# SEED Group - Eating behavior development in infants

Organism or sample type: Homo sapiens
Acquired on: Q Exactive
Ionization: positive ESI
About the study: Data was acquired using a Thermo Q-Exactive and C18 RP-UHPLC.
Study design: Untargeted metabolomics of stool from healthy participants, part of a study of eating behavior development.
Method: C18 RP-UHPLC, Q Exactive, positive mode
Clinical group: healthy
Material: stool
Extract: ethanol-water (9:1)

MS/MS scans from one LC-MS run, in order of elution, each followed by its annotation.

{"Spectrum": "F1", "RtSec": 267, "Z": "1+", "Precursor": 588.3734, "mz_array": [58.042, 67.016, 73.029, 73.065, 80.055, 81.070, 87.044, 89.060, 95.086, 102.068, 107.085, 124.080, 133.086, 144.077, 145.101, 146.094, 166.090, 177.112, 188.103, 210.116, 216.123, 232.129, 337.252, 343.166, 355.263, 356.266, 373.274, 501.184], "intensity_array": [0.055, 0.060, 0.220, 0.077, 0.079, 0.090, 0.233, 1.000, 0.088, 0.103, 0.060, 0.064, 0.530, 0.091, 0.051, 0.048, 0.085, 0.185, 0.088, 0.064, 0.060, 0.047, 0.064, 0.063, 0.768, 0.094, 0.383, 0.054], "label": ["", "", "C3H5O2+", "C4H9O+", "", "C6H9+", "C4H7O2+", "C4H9O2+", "C7H11+", "", "C8H11+", "", "", "", "C11H13+", "", "", "C8H17O4+", "", "", "C10H18NO4+", "", "", "", "", "", "", ""]}
Result: C30H54NO10+; most likely C30H50O10 as [M+NH4]+. No structure assigned.
Ranked candidates for C30H50O10 [M+NH4]+: CC(CCC(=O)O)C1CCC2C3C(O)CC4CC(OC5OC(CO)C(O)C(O)C5O)CCC4(C)C3CC(O)C12C (0.15); CC(CCC(=O)O)C1CCC2C3C(O)CC4CC(O)CCC4(C)C3CC(OC3OC(CO)C(O)C(O)C3O)C12C (in silico) (0.04); something else (0.81)

{"Spectrum": "F2", "RtSec": 267, "Z": "1+", "Precursor": 510.3419, "mz_array": [56.050, 74.060, 81.070, 89.060, 95.085, 102.055, 105.070, 107.085, 119.085, 120.065, 133.101, 145.101, 157.101, 159.117, 199.148, 202.107, 209.132, 211.148, 213.164, 225.164, 227.143, 227.179, 319.242, 337.252, 338.256, 456.310, 457.314, 474.321], "intensity_array": [0.065, 0.244, 0.061, 0.070, 0.066, 0.321, 0.053, 0.064, 0.058, 1.000, 0.054, 0.056, 0.052, 0.078, 0.089, 0.113, 0.258, 0.066, 0.141, 0.070, 0.182, 0.091, 0.326, 0.627, 0.072, 0.628, 0.084, 0.094], "label": ["", "", "C6H9+", "", "C7H11+", "C4H8NO2+", "C8H9+", "C8H11+", "C9H11+", "C4H10NO3+", "", "C11H13+", "C12H13+", "C12H15+", "C15H19+", "C9H16NO4+", "C16H17+", "C16H19+", "C16H21+", "C17H21+", "C16H19O+", "C17H23+", "", "", "", "C28H42NO4+ loss of 3 H2O", "", "C28H44NO5+ loss of 2 H2O"]}
Result: C28H47NO7, seen as [M+H]+. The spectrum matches Thr-CA, CC(O)C(NC(=O)CCC(C)C1CCC2C3C(O)CC4CC(O)CCC4(C)C3CC(O)C12C)C(=O)O (MSI level 2).

{"Spectrum": "F3", "RtSec": 269, "Z": "1+", "Precursor": 497.2943, "mz_array": [81.070, 89.060, 93.070, 95.085, 105.070, 107.085, 109.101, 117.070, 119.086, 121.101, 131.085, 133.086, 133.101, 145.101, 147.117, 157.101, 159.117, 175.112, 213.164, 227.179, 253.195, 255.210, 377.155, 381.315, 399.325, 400.329, 417.336, 437.174], "intensity_array": [0.197, 0.275, 0.113, 0.169, 0.129, 0.191, 0.208, 0.118, 0.142, 0.125, 0.110, 0.158, 0.192, 0.232, 0.144, 0.117, 0.204, 0.124, 0.117, 0.115, 0.151, 0.125, 0.139, 0.633, 1.000, 0.118, 0.283, 0.137], "label": ["C6H9+", "", "C7H9+", "C7H11+", "C8H9+", "C8H11+", "C8H13+", "C9H9+", "C9H11+", "C9H13+", "C10H11+", "", "", "C11H13+", "C11H15+", "C12H13+", "C12H15+", "C12H15O+", "C16H21+", "C17H23+", "C19H25+", "C19H27+", "", "", "C27H43O2+ loss of H2O4S", "", "C27H45O3+ loss of SO3", ""]}
Result: Ion formula C27H45O6S+; adduct and structure open.

{"Spectrum": "F4", "RtSec": 270, "Z": "1+", "Precursor": 430.2939, "mz_array": [76.039, 81.070, 85.065, 93.070, 95.085, 107.085, 109.101, 119.085, 121.101, 131.086, 133.101, 135.117, 145.101, 147.117, 158.081, 159.116, 161.132, 199.148, 209.132, 213.164, 227.179, 253.195, 295.240, 299.138, 319.241, 337.252, 412.285, 430.293], "intensity_array": [0.063, 0.039, 0.023, 0.027, 0.036, 0.035, 0.024, 0.027, 0.025, 0.022, 0.029, 0.022, 0.026, 0.030, 0.044, 0.030, 0.024, 0.031, 0.027, 0.040, 0.024, 0.024, 0.026, 0.047, 0.051, 0.101, 0.101, 1.000], "label": ["C2H6NO2+", "C6H9+", "C5H9O+", "C7H9+", "C7H11+", "C8H11+", "C8H13+", "C9H11+", "C9H13+", "C10H11+", "", "C10H15+", "C11H13+", "C11H15+", "C7H12NO3+", "C12H15+", "C12H17+", "C15H19+", "C16H17+", "C16H21+", "C17H23+", "C19H25+", "", "", "C24H31+", "C24H33O+ loss of C2H7NO3", "C26H38NO3+ loss of H2O", "precursor"]}
Result: Ion formula C26H40NO4+; adduct and structure open.

{"Spectrum": "F5", "RtSec": 271, "Z": "1+", "Precursor": 486.3784, "mz_array": [81.070, 83.049, 85.028, 87.044, 89.060, 95.085, 101.060, 107.085, 109.101, 111.080, 121.101, 131.070, 133.086, 133.101, 141.091, 145.101, 159.101, 159.117, 213.164, 215.180, 253.195, 255.210, 281.225, 379.300, 397.310, 415.321, 416.325, 433.331], "intensity_array": [0.146, 0.114, 0.137, 0.100, 0.273, 0.132, 0.089, 0.121, 0.086, 0.109, 0.116, 0.095, 0.148, 0.088, 0.122, 0.117, 0.182, 0.099, 0.088, 0.090, 0.484, 0.092, 0.146, 0.213, 0.513, 1.000, 0.109, 0.307], "label": ["C6H9+", "C5H7O+", "C4H5O2+", "C4H7O2+", "", "C7H11+", "C5H9O2+", "C8H11+", "C8H13+", "C7H11O+", "C9H13+", "C6H11O3+", "", "", "C8H13O2+", "C11H13+", "C8H15O3+", "C12H15+", "C16H21+", "C16H23+", "C19H25+", "C19H27+", "", "", "C27H41O2+ loss of H11NO4", "C27H43O3+ loss of H9NO3", "", "C27H45O4+ loss of 2 H2O + NH3"]}
Result: C27H52NO6+; most likely C27H48O6 as [M+NH4]+. No structure assigned.
